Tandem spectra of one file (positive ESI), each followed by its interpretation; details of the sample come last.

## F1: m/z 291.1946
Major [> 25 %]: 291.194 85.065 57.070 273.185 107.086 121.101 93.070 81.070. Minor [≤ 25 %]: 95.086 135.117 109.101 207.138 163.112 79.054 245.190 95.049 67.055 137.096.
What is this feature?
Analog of FA 18:4; mass difference +13.9793, +O -H2. Likely C18H26O3, observed as [M+H]+. Treat the relationship as a lead only. RT = 234 s.
Peak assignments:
  291.194 = precursor
  273.185 = C18H25O2+
  207.138 = C13H19O2+
  163.112 = C11H15O+
  137.096 = C9H13O+
  135.117 = C10H15+
  121.101 = C9H13+
  109.101 = C8H13+
  107.086 = C8H11+
  95.086 = C7H11+
  95.049 = C6H7O+
  93.070 = C7H9+
  85.065 = C5H9O+
  81.070 = C6H9+
  79.054 = C6H7+
  67.055 = C5H7+
  57.070 = C4H9+

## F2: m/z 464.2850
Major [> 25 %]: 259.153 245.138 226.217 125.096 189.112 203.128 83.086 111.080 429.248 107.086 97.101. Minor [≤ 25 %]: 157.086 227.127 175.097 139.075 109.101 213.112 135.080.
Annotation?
The ion is C22H42NO9+. Estimated probability 1.00. RT = 239 s.
Peak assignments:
  429.248 = C22H37O8+
  259.153 = C13H23O5+
  245.138 = C12H21O5+
  227.127 = C12H19O4+
  226.217 = C14H28NO+
  213.112 = C11H17O4+
  203.128 = C10H19O4+
  189.112 = C9H17O4+
  175.097 = C8H15O4+
  157.086 = C8H13O3+
  139.075 = C8H11O2+
  135.080 = C9H11O+
  125.096 = C8H13O+
  111.080 = C7H11O+
  109.101 = C8H13+
  107.086 = C8H11+
  97.101 = C7H13+
  83.086 = C6H11+

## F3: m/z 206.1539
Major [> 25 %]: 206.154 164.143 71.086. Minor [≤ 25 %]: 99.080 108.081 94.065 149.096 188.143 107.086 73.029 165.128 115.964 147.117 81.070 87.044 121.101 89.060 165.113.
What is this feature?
The ion is C13H20NO+. Estimated probability 0.96. RT = 239 s.
Peak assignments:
  206.154 = precursor
  188.143 = C13H18N+
  165.128 = C11H17O+
  164.143 = C11H18N+
  149.096 = C10H13O+
  147.117 = C11H15+
  121.101 = C9H13+
  108.081 = C7H10N+
  107.086 = C8H11+
  99.080 = C6H11O+
  94.065 = C6H8N+
  81.070 = C6H9+
  71.086 = C5H11+

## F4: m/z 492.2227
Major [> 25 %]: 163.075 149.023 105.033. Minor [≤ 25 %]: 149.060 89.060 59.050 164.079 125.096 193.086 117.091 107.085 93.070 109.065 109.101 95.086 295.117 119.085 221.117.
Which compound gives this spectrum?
C25H34NO9+; most likely C25H30O9 as [M+NH4]+. No structure assigned. Estimated probability 0.93. RT = 228 s.
Peak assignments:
  193.086 = C11H13O3+
  163.075 = C10H11O2+
  149.060 = C9H9O2+
  149.023 = C8H5O3+
  125.096 = C8H13O+
  117.091 = C6H13O2+
  107.085 = C8H11+
  105.033 = C7H5O+
  89.060 = C4H9O2+
  59.050 = C3H7O+

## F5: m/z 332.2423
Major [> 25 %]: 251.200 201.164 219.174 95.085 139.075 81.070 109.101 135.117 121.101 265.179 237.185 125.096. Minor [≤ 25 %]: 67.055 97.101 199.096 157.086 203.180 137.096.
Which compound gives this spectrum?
C17H34NO5+; most likely C17H30O5 as [M+NH4]+. No structure assigned. Estimated probability 0.97. RT = 224 s.
Peak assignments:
  265.179 = C16H25O3+
  251.200 = C16H27O2+
  237.185 = C15H25O2+
  219.174 = C15H23O+
  203.180 = C15H23+
  201.164 = C15H21+
  157.086 = C8H13O3+
  139.075 = C8H11O2+
  137.096 = C9H13O+
  135.117 = C10H15+
  125.096 = C8H13O+
  121.101 = C9H13+
  109.101 = C8H13+
  97.101 = C7H13+
  95.085 = C7H11+
  81.070 = C6H9+
  67.055 = C5H7+

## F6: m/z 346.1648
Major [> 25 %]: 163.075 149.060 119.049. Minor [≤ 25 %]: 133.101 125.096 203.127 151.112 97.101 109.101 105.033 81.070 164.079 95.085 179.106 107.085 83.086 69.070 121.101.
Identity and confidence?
C19H24NO5+; most likely C19H20O5 as [M+NH4]+. No structure assigned. Estimated probability 0.94. RT = 257 s.
Peak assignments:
  203.127 = C10H19O4+
  179.106 = C11H15O2+
  163.075 = C10H11O2+
  151.112 = C10H15O+
  149.060 = C9H9O2+
  133.101 = C10H13+
  125.096 = C8H13O+
  119.049 = C8H7O+
  109.101 = C8H13+
  107.085 = C8H11+
  105.033 = C7H5O+
  97.101 = C7H13+
  95.085 = C7H11+
  81.070 = C6H9+
Structure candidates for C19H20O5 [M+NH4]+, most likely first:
  2-(2-benzoyloxyethoxy)ethyl 4-methylbenzoate, Cc1ccc(C(=O)OCCOCCOC(=O)c2ccccc2)cc1 (39%)
  Cc1cccc(C(=O)OCCOCCOC(=O)c2ccccc2)c1 (in silico) (4%)
  none of these (57%)

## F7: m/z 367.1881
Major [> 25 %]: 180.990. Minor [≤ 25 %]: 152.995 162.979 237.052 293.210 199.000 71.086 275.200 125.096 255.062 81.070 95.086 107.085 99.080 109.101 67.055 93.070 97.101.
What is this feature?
C16H32O7P+; most likely C16H31O7P as [M+H]+. No structure assigned. Estimated probability 0.92. RT = 231 s.
Peak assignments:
  255.062 = C8H16O7P+
  237.052 = C8H14O6P+
  199.000 = C4H8O7P+
  180.990 = C4H6O6P+
  162.979 = C4H4O5P+
  152.995 = C3H6O5P+
  125.096 = C8H13O+
  109.101 = C8H13+
  107.085 = C8H11+
  99.080 = C6H11O+
  95.086 = C7H11+
  81.070 = C6H9+
  71.086 = C5H11+

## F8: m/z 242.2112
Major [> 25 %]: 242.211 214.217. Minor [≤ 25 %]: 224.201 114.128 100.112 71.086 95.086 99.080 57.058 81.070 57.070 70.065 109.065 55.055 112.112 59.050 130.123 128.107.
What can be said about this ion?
C14H28NO2+; most likely C14H27NO2 as [M+H]+. No structure assigned. Estimated probability 0.85. RT = 222 s.
Peak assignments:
  242.211 = precursor
  224.201 = C14H26NO+
  214.217 = C13H28NO+
  130.123 = C7H16NO+
  128.107 = C7H14NO+
  114.128 = C7H16N+
  112.112 = C7H14N+
  109.065 = C7H9O+
  100.112 = C6H14N+
  99.080 = C6H11O+
  95.086 = C7H11+
  81.070 = C6H9+
  71.086 = C5H11+
  70.065 = C4H8N+
  59.050 = C3H7O+
  57.070 = C4H9+
  55.055 = C4H7+

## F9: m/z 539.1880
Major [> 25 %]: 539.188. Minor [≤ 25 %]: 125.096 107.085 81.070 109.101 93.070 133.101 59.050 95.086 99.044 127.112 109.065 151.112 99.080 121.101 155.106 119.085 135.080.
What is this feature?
C27H32NaO10+; most likely C27H32O10 as [M+Na]+. No structure assigned. This ion alone may not settle the call. Estimated probability 0.90. RT = 259 s.
Peak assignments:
  539.188 = precursor
  155.106 = C9H15O2+
  151.112 = C10H15O+
  135.080 = C9H11O+
  133.101 = C10H13+
  127.112 = C8H15O+
  125.096 = C8H13O+
  121.101 = C9H13+
  119.085 = C9H11+
  109.101 = C8H13+
  109.065 = C7H9O+
  107.085 = C8H11+
  99.080 = C6H11O+
  99.044 = C5H7O2+
  95.086 = C7H11+
  93.070 = C7H9+
  81.070 = C6H9+
  59.050 = C3H7O+

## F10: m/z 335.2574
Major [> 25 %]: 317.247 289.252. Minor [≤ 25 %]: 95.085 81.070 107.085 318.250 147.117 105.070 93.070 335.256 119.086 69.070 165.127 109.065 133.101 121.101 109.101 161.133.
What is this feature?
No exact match. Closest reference: FA 18:2;O3 ([M+H-2H2O]+ 293.2111), shifted by +42.0470 (+C3H6). Ion formula C21H35O3+. Reads as C3H6 more (longer chain). Treat the relationship as a lead only. RT = 238 s.
Peak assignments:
  335.256 = precursor
  317.247 = C21H33O2+
  289.252 = C20H33O+
  165.127 = C11H17O+
  161.133 = C12H17+
  147.117 = C11H15+
  133.101 = C10H13+
  121.101 = C9H13+
  119.086 = C9H11+
  109.101 = C8H13+
  109.065 = C7H9O+
  107.085 = C8H11+
  105.070 = C8H9+
  95.085 = C7H11+
  93.070 = C7H9+
  81.070 = C6H9+
  69.070 = C5H9+

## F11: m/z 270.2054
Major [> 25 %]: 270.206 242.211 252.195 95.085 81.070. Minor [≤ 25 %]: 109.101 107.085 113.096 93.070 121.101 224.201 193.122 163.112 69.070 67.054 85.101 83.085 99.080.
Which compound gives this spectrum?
The ion is C15H28NO3+. Estimated probability 0.99. RT = 213 s.
Peak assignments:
  270.206 = precursor
  252.195 = C15H26NO2+
  242.211 = C14H28NO2+
  224.201 = C14H26NO+
  193.122 = C12H17O2+
  121.101 = C9H13+
  113.096 = C7H13O+
  109.101 = C8H13+
  107.085 = C8H11+
  99.080 = C6H11O+
  95.085 = C7H11+
  93.070 = C7H9+
  85.101 = C6H13+
  83.085 = C6H11+
  81.070 = C6H9+
  69.070 = C5H9+
  67.054 = C5H7+

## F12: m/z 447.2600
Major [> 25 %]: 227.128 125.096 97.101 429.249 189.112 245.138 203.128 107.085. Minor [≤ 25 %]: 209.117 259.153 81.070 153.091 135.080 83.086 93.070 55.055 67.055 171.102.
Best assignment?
C22H39O9+; most likely C22H38O9 as [M+H]+. No structure assigned. Estimated probability 0.97. RT = 221 s.
Peak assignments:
  429.249 = C22H37O8+
  259.153 = C13H23O5+
  245.138 = C12H21O5+
  227.128 = C12H19O4+
  209.117 = C12H17O3+
  203.128 = C10H19O4+
  189.112 = C9H17O4+
  171.102 = C9H15O3+
  153.091 = C9H13O2+
  135.080 = C9H11O+
  125.096 = C8H13O+
  107.085 = C8H11+
  97.101 = C7H13+
  93.070 = C7H9+
  83.086 = C6H11+
  81.070 = C6H9+
  67.055 = C5H7+
  55.055 = C4H7+

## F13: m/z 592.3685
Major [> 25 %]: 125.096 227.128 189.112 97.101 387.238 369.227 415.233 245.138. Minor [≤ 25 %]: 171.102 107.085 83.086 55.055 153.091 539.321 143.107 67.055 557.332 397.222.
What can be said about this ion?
C29H54NO11+; most likely C29H50O11 as [M+NH4]+. No structure assigned. Estimated probability 1.00. RT = 226 s.
Peak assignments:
  557.332 = C29H49O10+
  539.321 = C29H47O9+
  415.233 = C21H35O8+
  387.238 = C20H35O7+
  369.227 = C20H33O6+
  245.138 = C12H21O5+
  227.128 = C12H19O4+
  189.112 = C9H17O4+
  171.102 = C9H15O3+
  153.091 = C9H13O2+
  143.107 = C8H15O2+
  125.096 = C8H13O+
  107.085 = C8H11+
  97.101 = C7H13+
  83.086 = C6H11+
  67.055 = C5H7+
  55.055 = C4H7+

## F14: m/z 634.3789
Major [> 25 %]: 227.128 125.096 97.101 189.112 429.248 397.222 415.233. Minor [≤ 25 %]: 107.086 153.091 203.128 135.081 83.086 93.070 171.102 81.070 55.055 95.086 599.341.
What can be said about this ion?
C31H56NO12+; most likely C31H52O12 as [M+NH4]+. No structure assigned. Estimated probability 0.98. RT = 256 s.
Peak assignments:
  599.341 = C31H51O11+
  429.248 = C22H37O8+
  415.233 = C21H35O8+
  397.222 = C21H33O7+
  227.128 = C12H19O4+
  203.128 = C10H19O4+
  189.112 = C9H17O4+
  171.102 = C9H15O3+
  153.091 = C9H13O2+
  135.081 = C9H11O+
  125.096 = C8H13O+
  107.086 = C8H11+
  97.101 = C7H13+
  95.086 = C7H11+
  93.070 = C7H9+
  83.086 = C6H11+
  81.070 = C6H9+
  55.055 = C4H7+

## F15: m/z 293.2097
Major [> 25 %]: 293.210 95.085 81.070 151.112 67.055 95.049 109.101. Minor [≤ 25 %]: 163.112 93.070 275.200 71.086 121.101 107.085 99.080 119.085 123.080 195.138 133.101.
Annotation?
The ion is C16H30NaO3+. This ion alone may not settle the call. Estimated probability 0.91. RT = 247 s.
Peak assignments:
  293.210 = precursor
  275.200 = C16H28NaO2+
  195.138 = C12H19O2+
  151.112 = C10H15O+
  133.101 = C10H13+
  123.080 = C8H11O+
  121.101 = C9H13+
  119.085 = C9H11+
  109.101 = C8H13+
  107.085 = C8H11+
  99.080 = C6H11O+
  95.085 = C7H11+
  95.049 = C6H7O+
  93.070 = C7H9+
  81.070 = C6H9+
  71.086 = C5H11+
  67.055 = C5H7+

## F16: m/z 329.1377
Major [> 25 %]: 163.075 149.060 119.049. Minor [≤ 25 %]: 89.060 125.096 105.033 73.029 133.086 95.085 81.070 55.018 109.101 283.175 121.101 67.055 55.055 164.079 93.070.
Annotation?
C19H21O5+; most likely C19H20O5 as [M+H]+. No structure assigned. Estimated probability 0.97. RT = 257 s.
Peak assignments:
  163.075 = C10H11O2+
  149.060 = C9H9O2+
  125.096 = C8H13O+
  119.049 = C8H7O+
  109.101 = C8H13+
  105.033 = C7H5O+
  95.085 = C7H11+
  81.070 = C6H9+
  73.029 = C3H5O2+
  55.018 = C3H3O+

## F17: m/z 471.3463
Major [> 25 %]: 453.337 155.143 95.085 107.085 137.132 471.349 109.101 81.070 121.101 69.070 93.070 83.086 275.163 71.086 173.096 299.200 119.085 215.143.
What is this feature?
The ion is C30H47O4+. Estimated probability 1.00. RT = 247 s.
Peak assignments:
  471.349 = precursor
  453.337 = C30H45O3+
  299.200 = C20H27O2+
  275.163 = C17H23O3+
  215.143 = C15H19O+
  173.096 = C12H13O+
  155.143 = C10H19O+
  137.132 = C10H17+
  121.101 = C9H13+
  119.085 = C9H11+
  109.101 = C8H13+
  107.085 = C8H11+
  95.085 = C7H11+
  93.070 = C7H9+
  83.086 = C6H11+
  81.070 = C6H9+
  71.086 = C5H11+
  69.070 = C5H9+

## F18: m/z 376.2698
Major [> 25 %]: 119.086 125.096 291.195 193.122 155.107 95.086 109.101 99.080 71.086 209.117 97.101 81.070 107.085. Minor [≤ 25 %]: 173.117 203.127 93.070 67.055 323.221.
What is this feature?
C19H38NO6+; most likely C19H34O6 as [M+NH4]+. No structure assigned. Estimated probability 0.99. RT = 228 s.
Peak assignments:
  323.221 = C19H31O4+
  291.195 = C18H27O3+
  203.127 = C10H19O4+
  193.122 = C12H17O2+
  173.117 = C9H17O3+
  155.107 = C9H15O2+
  125.096 = C8H13O+
  119.086 = C9H11+
  109.101 = C8H13+
  107.085 = C8H11+
  99.080 = C6H11O+
  97.101 = C7H13+
  95.086 = C7H11+
  93.070 = C7H9+
  81.070 = C6H9+
  71.086 = C5H11+
  67.055 = C5H7+

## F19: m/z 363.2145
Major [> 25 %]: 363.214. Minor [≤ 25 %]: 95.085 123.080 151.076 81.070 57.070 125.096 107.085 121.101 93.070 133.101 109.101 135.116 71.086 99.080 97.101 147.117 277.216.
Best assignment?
The ion is C19H32NaO5+. This ion alone may not settle the call. Estimated probability 0.97. RT = 240 s.
Peak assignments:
  363.214 = precursor
  277.216 = C18H29O2+
  151.076 = C9H11O2+
  147.117 = C11H15+
  135.116 = C10H15+
  133.101 = C10H13+
  125.096 = C8H13O+
  123.080 = C8H11O+
  121.101 = C9H13+
  109.101 = C8H13+
  107.085 = C8H11+
  99.080 = C6H11O+
  97.101 = C7H13+
  95.085 = C7H11+
  93.070 = C7H9+
  81.070 = C6H9+
  71.086 = C5H11+
  57.070 = C4H9+

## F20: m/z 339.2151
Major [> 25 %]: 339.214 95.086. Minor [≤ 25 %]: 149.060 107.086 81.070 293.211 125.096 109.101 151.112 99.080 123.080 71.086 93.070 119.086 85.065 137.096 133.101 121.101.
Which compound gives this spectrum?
Unassigned. RT = 217 s

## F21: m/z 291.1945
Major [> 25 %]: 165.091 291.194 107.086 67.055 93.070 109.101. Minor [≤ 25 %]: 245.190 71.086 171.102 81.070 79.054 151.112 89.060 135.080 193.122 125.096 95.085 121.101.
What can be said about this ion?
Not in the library, but it fragments like FA 18:4 offset by +13.9793 = +O -H2. So [M+H]+ of C18H26O3. The formula is firmer than the structure. RT = 259 s.
Peak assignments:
  291.194 = precursor
  193.122 = C12H17O2+
  165.091 = C10H13O2+
  151.112 = C10H15O+
  135.080 = C9H11O+
  121.101 = C9H13+
  109.101 = C8H13+
  107.086 = C8H11+
  95.085 = C7H11+
  93.070 = C7H9+
  81.070 = C6H9+
  79.054 = C6H7+
  71.086 = C5H11+
  67.055 = C5H7+

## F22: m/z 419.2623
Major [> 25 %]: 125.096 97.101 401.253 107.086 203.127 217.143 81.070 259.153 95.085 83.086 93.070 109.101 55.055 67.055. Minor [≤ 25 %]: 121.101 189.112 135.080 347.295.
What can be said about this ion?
C21H39O8+; most likely C21H38O8 as [M+H]+. No structure assigned. Estimated probability 0.96. RT = 215 s.
Peak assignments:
  401.253 = C21H37O7+
  259.153 = C13H23O5+
  217.143 = C11H21O4+
  203.127 = C10H19O4+
  189.112 = C9H17O4+
  135.080 = C9H11O+
  125.096 = C8H13O+
  121.101 = C9H13+
  109.101 = C8H13+
  107.086 = C8H11+
  97.101 = C7H13+
  95.085 = C7H11+
  93.070 = C7H9+
  83.086 = C6H11+
  81.070 = C6H9+
  67.055 = C5H7+
  55.055 = C4H7+

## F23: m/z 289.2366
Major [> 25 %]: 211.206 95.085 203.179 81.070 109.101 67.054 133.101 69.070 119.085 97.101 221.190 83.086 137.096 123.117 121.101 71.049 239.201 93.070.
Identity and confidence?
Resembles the [M+CH3OH+H]+ spectrum of Nephromopsic acid (CCCCCCCCCCCCCC1OC(=O)C(C)C1C(=O)O, m/z 359.2792); the precursor differs by -C4H6O. That gives C15H28O3 ([M+CH3OH+H]+). The link is tentative. RT = 249 s.
Peak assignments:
  239.201 = C15H27O2+
  221.190 = C15H25O+
  211.206 = C14H27O+
  203.179 = C15H23+
  137.096 = C9H13O+
  133.101 = C10H13+
  123.117 = C9H15+
  121.101 = C9H13+
  119.085 = C9H11+
  109.101 = C8H13+
  97.101 = C7H13+
  95.085 = C7H11+
  93.070 = C7H9+
  83.086 = C6H11+
  81.070 = C6H9+
  69.070 = C5H9+
  67.054 = C5H7+

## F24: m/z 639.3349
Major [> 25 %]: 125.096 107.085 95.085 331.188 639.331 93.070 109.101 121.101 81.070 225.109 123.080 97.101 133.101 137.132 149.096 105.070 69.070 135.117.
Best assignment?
C31H52NaO12+; most likely C31H52O12 as [M+Na]+. No structure assigned. This ion alone may not settle the call. Estimated probability 0.93. RT = 256 s.
Peak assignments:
  639.331 = precursor
  331.188 = C18H28NaO4+
  225.109 = C10H18NaO4+
  149.096 = C10H13O+
  137.132 = C10H17+
  135.117 = C10H15+
  133.101 = C10H13+
  125.096 = C8H13O+
  123.080 = C8H11O+
  121.101 = C9H13+
  109.101 = C8H13+
  107.085 = C8H11+
  105.070 = C8H9+
  97.101 = C7H13+
  95.085 = C7H11+
  93.070 = C7H9+
  81.070 = C6H9+
  69.070 = C5H9+

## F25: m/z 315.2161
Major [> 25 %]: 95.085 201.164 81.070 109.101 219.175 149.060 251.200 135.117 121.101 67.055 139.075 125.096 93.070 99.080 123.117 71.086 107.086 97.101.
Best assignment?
C17H31O5+; most likely C17H30O5 as [M+H]+. No structure assigned. Estimated probability 0.95. RT = 225 s.
Peak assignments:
  251.200 = C16H27O2+
  219.175 = C15H23O+
  201.164 = C15H21+
  149.060 = C9H9O2+
  139.075 = C8H11O2+
  135.117 = C10H15+
  125.096 = C8H13O+
  123.117 = C9H15+
  121.101 = C9H13+
  109.101 = C8H13+
  107.086 = C8H11+
  99.080 = C6H11O+
  97.101 = C7H13+
  95.085 = C7H11+
  93.070 = C7H9+
  81.070 = C6H9+
  71.086 = C5H11+
  67.055 = C5H7+

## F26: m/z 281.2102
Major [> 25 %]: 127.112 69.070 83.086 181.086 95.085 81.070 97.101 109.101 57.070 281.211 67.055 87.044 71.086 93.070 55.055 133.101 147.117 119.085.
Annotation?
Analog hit: FA 18:2;O | [M+H-H2O]+ | delta +1.9793 | +O -CH2. That gives C17H29O3+. The scaffold is a hypothesis. RT = 237 s.
Peak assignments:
  281.211 = precursor
  147.117 = C11H15+
  133.101 = C10H13+
  119.085 = C9H11+
  109.101 = C8H13+
  97.101 = C7H13+
  95.085 = C7H11+
  93.070 = C7H9+
  83.086 = C6H11+
  81.070 = C6H9+
  71.086 = C5H11+
  69.070 = C5H9+
  67.055 = C5H7+
  57.070 = C4H9+
  55.055 = C4H7+

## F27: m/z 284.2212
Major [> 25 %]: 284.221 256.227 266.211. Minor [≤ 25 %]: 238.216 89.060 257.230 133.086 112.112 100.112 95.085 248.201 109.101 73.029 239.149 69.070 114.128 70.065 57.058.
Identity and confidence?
The ion is C16H30NO3+. Estimated probability 0.97. RT = 226 s.
Peak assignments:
  284.221 = precursor
  266.211 = C16H28NO2+
  256.227 = C15H30NO2+
  248.201 = C16H26NO+
  238.216 = C15H28NO+
  112.112 = C7H14N+
  109.101 = C8H13+
  100.112 = C6H14N+
  95.085 = C7H11+
  73.029 = C3H5O2+

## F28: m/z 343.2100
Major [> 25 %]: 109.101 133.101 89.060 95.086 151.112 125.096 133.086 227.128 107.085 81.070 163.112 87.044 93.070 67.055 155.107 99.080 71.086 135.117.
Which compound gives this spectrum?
C18H31O6+; most likely C18H30O6 as [M+H]+. No structure assigned. Estimated probability 0.92. RT = 240 s.
Peak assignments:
  227.128 = C12H19O4+
  163.112 = C11H15O+
  155.107 = C9H15O2+
  151.112 = C10H15O+
  135.117 = C10H15+
  133.101 = C10H13+
  133.086 = C6H13O3+
  125.096 = C8H13O+
  109.101 = C8H13+
  107.085 = C8H11+
  99.080 = C6H11O+
  95.086 = C7H11+
  93.070 = C7H9+
  89.060 = C4H9O2+
  87.044 = C4H7O2+
  81.070 = C6H9+
  71.086 = C5H11+
  67.055 = C5H7+

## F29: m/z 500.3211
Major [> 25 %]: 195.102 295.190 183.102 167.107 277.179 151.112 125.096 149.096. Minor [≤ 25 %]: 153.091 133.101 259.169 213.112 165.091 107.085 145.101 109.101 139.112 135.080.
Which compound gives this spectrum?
C26H46NO8+; most likely C26H42O8 as [M+NH4]+. No structure assigned. Estimated probability 0.95. RT = 229 s.
Peak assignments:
  295.190 = C17H27O4+
  277.179 = C17H25O3+
  259.169 = C17H23O2+
  213.112 = C11H17O4+
  195.102 = C11H15O3+
  183.102 = C10H15O3+
  167.107 = C10H15O2+
  165.091 = C10H13O2+
  153.091 = C9H13O2+
  151.112 = C10H15O+
  149.096 = C10H13O+
  145.101 = C11H13+
  139.112 = C9H15O+
  135.080 = C9H11O+
  133.101 = C10H13+
  125.096 = C8H13O+
  109.101 = C8H13+
  107.085 = C8H11+

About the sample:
Source given for the study: environmental samples
Acquired on: Q Exactive
Preparation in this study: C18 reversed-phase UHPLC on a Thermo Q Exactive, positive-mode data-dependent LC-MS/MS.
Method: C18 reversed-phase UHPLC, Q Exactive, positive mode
Title: EMP 500 Metabolomics
Keywords: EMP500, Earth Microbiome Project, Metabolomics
